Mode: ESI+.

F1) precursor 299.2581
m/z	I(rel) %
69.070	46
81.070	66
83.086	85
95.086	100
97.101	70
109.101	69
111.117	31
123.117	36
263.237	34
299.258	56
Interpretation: Ion formula C18H35O3+; adduct and structure open. (p = 1.00). Elutes at 7.5 min.

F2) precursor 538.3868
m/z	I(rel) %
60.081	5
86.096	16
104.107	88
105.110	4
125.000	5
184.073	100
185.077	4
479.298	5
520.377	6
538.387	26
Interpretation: lysophosphatidylcholine; LPC 19:0; C27H56NO7P; [M+H]+. The spectrum gives chain length, not branching or attachment site. Elutes at 7.5 min.

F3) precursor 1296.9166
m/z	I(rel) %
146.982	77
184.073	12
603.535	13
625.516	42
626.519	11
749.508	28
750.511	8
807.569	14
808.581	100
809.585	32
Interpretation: No annotation. Elutes at 7.4 min.

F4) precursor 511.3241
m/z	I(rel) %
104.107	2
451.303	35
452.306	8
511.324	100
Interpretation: Ion C26H48NaO8+, likely [M+Na]+ of C26H48O8; structure open. (p = 0.98). Elutes at 7.4 min.
Chance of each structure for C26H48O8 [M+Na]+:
- CCCCCCCCCCCCCC(CCC(CC(=O)OC(CO)CO)OC(C)=O)OC(C)=O (0.08)
- CC(=O)OC(CCCCCCCCCCCCCC(C)OC1OC(C)C(O)CC1O)CC(=O)O (in silico) (0.03)
- none of these (0.89)

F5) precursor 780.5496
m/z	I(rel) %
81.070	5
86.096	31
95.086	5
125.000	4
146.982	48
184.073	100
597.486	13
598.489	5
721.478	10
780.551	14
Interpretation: Assigned ions: 721.478 C39H71NaO8P+, 146.982 C2H5NaO4P+, 95.086 C7H11+, 86.096 C5H12N+. Ion formula C42H80NNaO8P+; adduct and structure open. Likely class: Glycerophospholipids. (p = 0.99). Elutes at 7.4 min.

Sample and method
Sample origin: Baboon
Mass spectrometer: Q Exactive
Preparation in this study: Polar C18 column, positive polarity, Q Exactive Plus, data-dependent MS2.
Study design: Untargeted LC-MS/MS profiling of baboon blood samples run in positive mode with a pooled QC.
Sample metadata: material: blood; method: Polar C18, positive polarity, Q Exactive Plus, ddMS2
Data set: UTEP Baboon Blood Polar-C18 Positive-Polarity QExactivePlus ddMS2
